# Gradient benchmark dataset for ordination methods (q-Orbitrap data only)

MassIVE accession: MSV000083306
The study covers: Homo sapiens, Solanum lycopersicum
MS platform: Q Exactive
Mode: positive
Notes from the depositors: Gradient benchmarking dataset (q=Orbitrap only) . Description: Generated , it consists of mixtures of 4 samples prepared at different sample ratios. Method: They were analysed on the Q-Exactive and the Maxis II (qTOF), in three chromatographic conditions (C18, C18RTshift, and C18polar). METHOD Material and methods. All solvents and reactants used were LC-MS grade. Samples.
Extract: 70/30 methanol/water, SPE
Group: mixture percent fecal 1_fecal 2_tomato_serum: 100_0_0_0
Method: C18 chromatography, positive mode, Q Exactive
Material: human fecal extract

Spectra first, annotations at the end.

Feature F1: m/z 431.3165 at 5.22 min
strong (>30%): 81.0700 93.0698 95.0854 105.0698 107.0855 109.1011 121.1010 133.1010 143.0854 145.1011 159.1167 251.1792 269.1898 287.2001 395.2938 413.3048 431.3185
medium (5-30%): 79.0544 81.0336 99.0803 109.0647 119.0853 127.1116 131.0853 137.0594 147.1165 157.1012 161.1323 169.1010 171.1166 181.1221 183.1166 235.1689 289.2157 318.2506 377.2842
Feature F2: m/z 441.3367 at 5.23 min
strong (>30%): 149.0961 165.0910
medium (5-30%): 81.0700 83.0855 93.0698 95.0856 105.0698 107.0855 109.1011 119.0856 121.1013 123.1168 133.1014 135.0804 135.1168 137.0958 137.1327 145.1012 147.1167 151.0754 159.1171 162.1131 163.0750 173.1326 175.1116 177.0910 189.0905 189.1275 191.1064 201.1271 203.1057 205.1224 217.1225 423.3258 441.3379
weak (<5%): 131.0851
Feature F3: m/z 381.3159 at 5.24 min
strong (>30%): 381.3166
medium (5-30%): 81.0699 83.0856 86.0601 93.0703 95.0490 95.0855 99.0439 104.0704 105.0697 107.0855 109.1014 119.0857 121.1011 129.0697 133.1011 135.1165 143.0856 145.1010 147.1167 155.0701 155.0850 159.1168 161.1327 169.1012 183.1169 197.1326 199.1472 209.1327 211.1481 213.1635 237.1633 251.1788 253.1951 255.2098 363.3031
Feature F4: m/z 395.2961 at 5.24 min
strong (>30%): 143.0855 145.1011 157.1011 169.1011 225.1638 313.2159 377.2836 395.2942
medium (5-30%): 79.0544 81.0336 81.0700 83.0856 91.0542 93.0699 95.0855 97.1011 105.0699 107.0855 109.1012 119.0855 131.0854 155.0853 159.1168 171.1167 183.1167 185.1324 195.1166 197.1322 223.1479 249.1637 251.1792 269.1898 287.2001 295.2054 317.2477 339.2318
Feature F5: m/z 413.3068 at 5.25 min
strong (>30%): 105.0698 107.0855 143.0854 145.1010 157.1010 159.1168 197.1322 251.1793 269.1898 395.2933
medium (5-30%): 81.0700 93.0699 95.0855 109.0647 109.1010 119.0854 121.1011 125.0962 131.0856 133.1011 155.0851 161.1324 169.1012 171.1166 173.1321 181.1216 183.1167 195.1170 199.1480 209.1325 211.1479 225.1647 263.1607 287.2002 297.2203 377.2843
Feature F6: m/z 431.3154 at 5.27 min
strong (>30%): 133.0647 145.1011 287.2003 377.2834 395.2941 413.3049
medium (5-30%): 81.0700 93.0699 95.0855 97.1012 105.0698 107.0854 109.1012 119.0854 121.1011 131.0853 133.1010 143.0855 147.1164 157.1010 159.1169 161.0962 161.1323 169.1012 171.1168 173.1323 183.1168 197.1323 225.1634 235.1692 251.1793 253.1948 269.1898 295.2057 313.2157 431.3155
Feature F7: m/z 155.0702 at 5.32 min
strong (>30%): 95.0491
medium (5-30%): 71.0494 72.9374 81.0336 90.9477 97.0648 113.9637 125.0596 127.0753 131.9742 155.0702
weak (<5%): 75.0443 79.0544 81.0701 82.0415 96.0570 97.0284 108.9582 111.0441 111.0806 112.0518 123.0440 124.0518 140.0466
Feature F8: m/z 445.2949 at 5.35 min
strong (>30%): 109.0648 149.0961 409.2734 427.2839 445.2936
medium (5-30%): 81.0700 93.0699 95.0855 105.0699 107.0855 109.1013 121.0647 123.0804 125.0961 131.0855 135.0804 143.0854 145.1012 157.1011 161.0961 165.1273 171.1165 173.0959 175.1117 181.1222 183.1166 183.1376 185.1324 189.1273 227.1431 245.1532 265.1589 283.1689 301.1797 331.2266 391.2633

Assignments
F1 (431.3165): No confident match or formula.
F2 (441.3367): Composition C29H45O3+; not identified further. Class: Prenol lipids.
Assigned peaks: m/z 81.0700 C6H9+; m/z 83.0855 C6H11+; m/z 93.0698 C7H9+; m/z 95.0856 C7H11+; m/z 105.0698 C8H9+; m/z 107.0855 C8H11+; m/z 109.1011 C8H13+; m/z 119.0856 C9H11+; m/z 131.0851 C10H11+; m/z 135.0804 C9H11O+; m/z 137.0958 C9H13O+; m/z 137.1327 C10H17+; m/z 145.1012 C11H13+; m/z 147.1167 C11H15+; m/z 149.0961 C10H13O+; m/z 151.0754 C9H11O2+; m/z 159.1171 C12H15+; m/z 163.0750 C10H11O2+; m/z 165.0910 C10H13O2+; m/z 173.1326 C13H17+; m/z 175.1116 C12H15O+; m/z 177.0910 C11H13O2+; m/z 189.0905 C12H13O2+; m/z 189.1275 C13H17O+; m/z 191.1064 C12H15O2+; m/z 201.1271 C14H17O+; m/z 203.1057 C13H15O2+; m/z 205.1224 C13H17O2+; m/z 217.1225 C14H17O2+; m/z 423.3258 C29H43O2+; m/z 441.3379 C29H45O3+ (precursor)
F3 (381.3159): Composition C27H41O+; not identified further. Class: Steroids and steroid derivatives.
Assigned peaks: m/z 81.0699 C6H9+; m/z 83.0856 C6H11+; m/z 93.0703 C7H9+; m/z 95.0490 C6H7O+; m/z 95.0855 C7H11+; m/z 105.0697 C8H9+; m/z 107.0855 C8H11+; m/z 109.1014 C8H13+; m/z 119.0857 C9H11+; m/z 129.0697 C10H9+; m/z 143.0856 C11H11+; m/z 145.1010 C11H13+; m/z 147.1167 C11H15+; m/z 155.0850 C12H11+; m/z 159.1168 C12H15+; m/z 161.1327 C12H17+; m/z 169.1012 C13H13+; m/z 183.1169 C14H15+; m/z 197.1326 C15H17+; m/z 199.1472 C15H19+; m/z 209.1327 C16H17+; m/z 211.1481 C16H19+; m/z 213.1635 C16H21+; m/z 237.1633 C18H21+; m/z 251.1788 C19H23+; m/z 253.1951 C19H25+; m/z 255.2098 C19H27+; m/z 381.3166 C27H41O+ (precursor)
F4 (395.2961): Composition C27H39O2+; not identified further. Class: Steroids and steroid derivatives.
Assigned peaks: m/z 79.0544 C6H7+; m/z 81.0336 C5H5O+; m/z 81.0700 C6H9+; m/z 83.0856 C6H11+; m/z 91.0542 C7H7+; m/z 93.0699 C7H9+; m/z 95.0855 C7H11+; m/z 97.1011 C7H13+; m/z 105.0699 C8H9+; m/z 107.0855 C8H11+; m/z 109.1012 C8H13+; m/z 119.0855 C9H11+; m/z 131.0854 C10H11+; m/z 143.0855 C11H11+; m/z 145.1011 C11H13+; m/z 155.0853 C12H11+; m/z 157.1011 C12H13+; m/z 159.1168 C12H15+; m/z 169.1011 C13H13+; m/z 171.1167 C13H15+; m/z 183.1167 C14H15+; m/z 185.1324 C14H17+; m/z 195.1166 C15H15+; m/z 197.1322 C15H17+; m/z 223.1479 C17H19+; m/z 225.1638 C17H21+; m/z 249.1637 C19H21+; m/z 251.1792 C19H23+; m/z 269.1898 C19H25O+; m/z 287.2001 C19H27O2+; m/z 295.2054 C21H27O+; m/z 313.2159 C21H29O2+; m/z 317.2477 C21H33O2+; m/z 339.2318 C23H31O2+; m/z 377.2836 C27H37O+; m/z 395.2942 C27H39O2+ (precursor)
F5 (413.3068): No annotation.
F6 (431.3154): Composition C27H43O4+; not identified further. Class: Steroids and steroid derivatives.
Assigned peaks: m/z 81.0700 C6H9+; m/z 93.0699 C7H9+; m/z 95.0855 C7H11+; m/z 97.1012 C7H13+; m/z 105.0698 C8H9+; m/z 107.0854 C8H11+; m/z 109.1012 C8H13+; m/z 119.0854 C9H11+; m/z 131.0853 C10H11+; m/z 133.0647 C9H9O+; m/z 143.0855 C11H11+; m/z 145.1011 C11H13+; m/z 147.1164 C11H15+; m/z 157.1010 C12H13+; m/z 159.1169 C12H15+; m/z 161.0962 C11H13O+; m/z 161.1323 C12H17+; m/z 169.1012 C13H13+; m/z 171.1168 C13H15+; m/z 173.1323 C13H17+; m/z 183.1168 C14H15+; m/z 197.1323 C15H17+; m/z 225.1634 C17H21+; m/z 235.1692 C15H23O2+; m/z 253.1948 C19H25+; m/z 269.1898 C19H25O+; m/z 287.2003 C19H27O2+; m/z 313.2157 C21H29O2+; m/z 377.2834 C27H37O+; m/z 395.2941 C27H39O2+; m/z 413.3049 C27H41O3+; m/z 431.3155 C27H43O4+ (precursor)
F7 (155.0702): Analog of 3,4-Dimethoxy-5-hydroxybenzaldehyde (COc1cc(C=O)cc(O)c1OC); mass difference -27.9949, -CO. Ion C8H11O3+, neutral C8H10O3. Treat the relationship as a lead only.
Assigned peaks: m/z 95.0491 C6H7O+; m/z 97.0284 C5H5O2+; m/z 123.0440 C7H7O2+; m/z 127.0753 C7H11O2+; m/z 155.0702 C8H11O3+ (precursor)
F8 (445.2949): C27H41O5+; most likely C27H40O5 as [M+H]+. No structure assigned.
Assigned peaks: m/z 81.0700 C6H9+; m/z 93.0699 C7H9+; m/z 95.0855 C7H11+; m/z 105.0699 C8H9+; m/z 107.0855 C8H11+; m/z 109.0648 C7H9O+; m/z 109.1013 C8H13+; m/z 121.0647 C8H9O+; m/z 123.0804 C8H11O+; m/z 125.0961 C8H13O+; m/z 131.0855 C10H11+; m/z 135.0804 C9H11O+; m/z 143.0854 C11H11+; m/z 145.1012 C11H13+; m/z 149.0961 C10H13O+; m/z 157.1011 C12H13+; m/z 161.0961 C11H13O+; m/z 165.1273 C11H17O+; m/z 171.1165 C13H15+; m/z 173.0959 C12H13O+; m/z 175.1117 C12H15O+; m/z 181.1222 C11H17O2+; m/z 183.1166 C14H15+; m/z 183.1376 C11H19O2+; m/z 185.1324 C14H17+; m/z 189.1273 C13H17O+; m/z 227.1431 C16H19O+; m/z 245.1532 C16H21O2+; m/z 283.1689 C19H23O2+; m/z 301.1797 C19H25O3+; m/z 331.2266 C21H31O3+; m/z 391.2633 C27H35O2+; m/z 409.2734 C27H37O3+; m/z 427.2839 C27H39O4+; m/z 445.2936 C27H41O5+ (precursor)
Ranked candidates for C27H40O5 [M+H]+: CC1CCC2(OC1)OC1CC3C4CCC5=CC(O)C(O)CC5(C)C4CC(=O)C3(C)C1C2C, p=0.19; CC1CCC2(OC1)OC1CC3C4CCC5CC(O)(O)CCC5(C)C4=CC(=O)C3(C)C1C2C, p=0.05; something else, p=0.76
